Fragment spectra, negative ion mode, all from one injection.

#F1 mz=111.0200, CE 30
strong (>30%): 41.9985 [CNO- loss of C3H3NO] 111.0199 [C4H3N2O2- precursor]
medium (5-30%): 41.0145 67.0301 [C3H3N2- loss of CO2] 68.0143 [C3H2NO- loss of HNCO] 68.0253 69.0094 [C2HN2O- loss of C2H2O]
weak (<5%): 58.0297 59.0140 61.9883 64.0066 66.0349 80.9650 82.0298 83.0138 83.0251 83.0502 84.0090 [C3H2NO2- loss of HCN] 84.0202 85.0044 [C2HN2O2- loss of C2H2]
Ion C4H3N2O2-, likely [M-H]- of C4H4N2O2; structure open. Elutes at 6 s.
Chance of each structure for C4H4N2O2 [M-H]-: 10% Uracil, O=c1cc[nH]c(=O)[nH]1; 10% 4-hydroxy-1H-pyrimidin-6-one, O=c1cc(O)nc[nH]1; 80% something else

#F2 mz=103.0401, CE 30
strong (>30%): 59.0138 [C2H3O2- loss of C2H4O] 60.0091 61.9885
medium (5-30%): 41.9986 73.0296 [C3H5O2- loss of CH2O] 76.0069 103.0404 [C4H7O3- precursor]
Ion formula C4H7O3-; adduct and structure open. Elutes at 7 s.

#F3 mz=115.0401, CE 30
strong (>30%): 71.0139 [C3H3O2- loss of C2H4O] 97.0295 [C5H5O2- loss of H2O] 115.0401 [C5H7O3- precursor]
medium (5-30%): 41.0033 [C2HO- loss of C3H6O2] 41.9985 65.9583 71.0503 [C4H7O- loss of CO2] 85.0295 [C4H5O2- loss of CH2O] 106.1218
Ion formula C5H7O3-; adduct and structure open. Elutes at 10 s.

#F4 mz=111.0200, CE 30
strong (>30%): 41.9985 [CNO- loss of C3H3NO] 111.0199 [C4H3N2O2- precursor]
medium (5-30%): 41.0145 67.0301 [C3H3N2- loss of CO2] 68.0142 [C3H2NO- loss of HNCO] 68.0255
weak (<5%): 59.0138 61.9884 64.0065 66.0097 66.0349 69.0095 [C2HN2O- loss of C2H2O] 80.9650 83.0139 83.0504 84.0091 [C3H2NO2- loss of HCN] 84.0201 85.0041 [C2HN2O2- loss of C2H2]
Ion C4H3N2O2-, likely [M-H]- of C4H4N2O2; structure open. Elutes at 11 s.
Chance of each structure for C4H4N2O2 [M-H]-: 10% Uracil, O=c1cc[nH]c(=O)[nH]1; 10% 4-hydroxy-1H-pyrimidin-6-one, O=c1cc(O)nc[nH]1; 80% something else

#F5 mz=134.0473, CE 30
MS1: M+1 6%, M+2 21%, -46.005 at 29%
strong (>30%): 66.0097 134.0470 [C5H4N5- precursor]
medium (5-30%): 65.0147 [C3HN2- loss of C2H3N3] 76.9699 80.9655 87.0453 93.0209 94.9807 107.0238 107.0369 [C4H3N4- loss of HCN] 108.0316
Ion formula C5H4N5-; adduct and structure open. Elutes at 6 s.

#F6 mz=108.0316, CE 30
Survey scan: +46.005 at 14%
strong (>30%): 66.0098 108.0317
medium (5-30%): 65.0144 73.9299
Ion C3H2N5-, likely [M-H]- of C3H3N5; structure open. Elutes at 7 s.

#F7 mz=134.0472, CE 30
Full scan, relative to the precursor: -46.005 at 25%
strong (>30%): 66.0097 134.0470 [C5H4N5- precursor]
medium (5-30%): 65.0145 [C3HN2- loss of C2H3N3] 80.9651 87.0456 93.0207 94.9807 107.0239 107.0365 [C4H3N4- loss of HCN] 108.0316 123.9384
weak (<5%): 56.8961
Ion formula C5H4N5-; adduct and structure open. Elutes at 1 s.

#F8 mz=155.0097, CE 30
strong (>30%): 41.9985 [CNO-] 111.0202 [C4H3N2O2- loss of CO2] 112.0148
medium (5-30%): 75.0983 84.0090 [C3H2NO2- loss of C2HNO2] 93.9243 111.0453 112.0044 [C4H2NO3- loss of HNCO] 128.0341
Ion formula C5H3N2O4-; adduct and structure open. Elutes at 7 s.

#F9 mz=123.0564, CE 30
strong (>30%): 79.9574 81.0457 [C4H5N2- loss of C2H2O] 82.0298 [C4H4NO- loss of C2H3N] 94.9812 123.0563 [C6H7N2O- precursor]
medium (5-30%): 41.9987 [CNO- loss of C5H7N] 58.0298 [C2H4NO- loss of C4H3N] 61.9884 79.0302 [C4H3N2- loss of C2H4O] 95.9769
Ion formula C6H7N2O-; adduct and structure open. Elutes at 7 s.

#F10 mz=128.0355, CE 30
strong (>30%): 41.9986 [CNO- loss of C4H6O2] 58.0298 [C2H4NO- loss of C3H2O2] 58.9938 79.9575 83.0501 86.0246 [C3H4NO2- loss of C2H2O] 100.0406 [C4H6NO2- loss of CO] 128.0355 [C5H6NO3- precursor]
medium (5-30%): 68.9960 85.0041 85.0297 [C4H5O2- loss of HNCO] 99.9944
Ion formula C5H6NO3-; adduct and structure open. Elutes at 12 s.

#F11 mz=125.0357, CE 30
strong (>30%): 41.9987 [CNO- loss of C4H5NO] 61.9885 97.0405 [C4H5N2O- loss of CO] 125.0360 [C5H5N2O2- precursor]
medium (5-30%): 82.0299 [C4H4NO- loss of HNCO] 95.9525 102.9838 111.8854
Ion formula C5H5N2O2-; adduct and structure open. Elutes at 13 s.

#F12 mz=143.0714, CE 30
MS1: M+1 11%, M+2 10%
strong (>30%): 73.0294 [C3H5O2- loss of C4H6O] 99.0451 [C5H7O2- loss of C2H4O] 143.0716 [C7H11O3- precursor]
medium (5-30%): 41.9985 57.0348 [C3H5O- loss of C4H6O2] 87.0087 [C3H3O3- loss of C4H8] 95.8577 103.9328 115.9352 125.0608 [C7H9O2- loss of H2O] 126.0556
Ion formula C7H11O3-; adduct and structure open. Elutes at 6 s.

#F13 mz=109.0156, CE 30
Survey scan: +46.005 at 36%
strong (>30%): 66.0097 109.0154 [C3HN4O- precursor]
medium (5-30%): 41.9985 [CNO- loss of C2HN3]
Ion formula C3HN4O-; adduct and structure open. Elutes at 5 s.

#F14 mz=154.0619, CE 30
strong (>30%): 41.0147 41.9987 [CNO-] 67.9519 110.0260 111.0201 [C4H3N2O2- loss of C2H5N] 112.0149 [C3H2N3O2- loss of C3H6] 112.0515 [C4H6N3O- loss of C2H2O]
medium (5-30%): 57.0625
Ion formula C6H8N3O2-; adduct and structure open. Elutes at 2 s.

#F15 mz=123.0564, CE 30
strong (>30%): 41.9987 [CNO- loss of C5H7N] 61.9886 82.0299 [C4H4NO- loss of C2H3N] 95.9527
Ion formula C6H7N2O-; adduct and structure open. Elutes at 2 s.

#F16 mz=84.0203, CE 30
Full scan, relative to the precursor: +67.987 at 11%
strong (>30%): 41.0144 41.9985 [CNO- loss of CH2N2] 84.0206 [C2H2N3O- precursor]
medium (5-30%): 40.9310
Ion formula C2H2N3O-; adduct and structure open. Elutes at 6 s.

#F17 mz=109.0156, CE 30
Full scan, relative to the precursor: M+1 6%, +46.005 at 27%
strong (>30%): 66.0096 109.0156 [C3HN4O- precursor]
medium (5-30%): 41.9986 [CNO- loss of C2HN3] 67.0301 71.9636
Ion formula C3HN4O-; adduct and structure open. Elutes at 10 s.

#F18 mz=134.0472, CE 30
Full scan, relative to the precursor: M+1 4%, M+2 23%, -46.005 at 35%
strong (>30%): 66.0097 134.0470 [C5H4N5- precursor]
medium (5-30%): 65.0147 [C3HN2- loss of C2H3N3] 87.0452 92.0257 [C4H2N3- loss of CH2N2] 93.0204 94.9807 107.0238 108.0315
weak (<5%): 56.9927 81.8809 89.8755
Ion formula C5H4N5-; adduct and structure open. Elutes at 12 s.

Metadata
Instrument: Thermo Orbitrap Exploris 120
Study design: Untargeted metabolomics of wild-type and CRISPR TIGAR-knockout HT-29 Cl.16E goblet-like colon cells grown in bicarbonate-free DMEM with dialyzed serum. The design compares knockout with wild type, three biological replicates each, to see effects on the pentose phosphate pathway.
Preparation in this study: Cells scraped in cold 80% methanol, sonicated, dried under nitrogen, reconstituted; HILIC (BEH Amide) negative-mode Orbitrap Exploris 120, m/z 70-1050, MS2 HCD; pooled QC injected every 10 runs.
Sample metadata: run type: pooled QC; material: Tumor cells; chromatography: HILIC; ACQUITY UPLC BEH Amide (150 x 2.1 mm, 1.7 μm)
Study: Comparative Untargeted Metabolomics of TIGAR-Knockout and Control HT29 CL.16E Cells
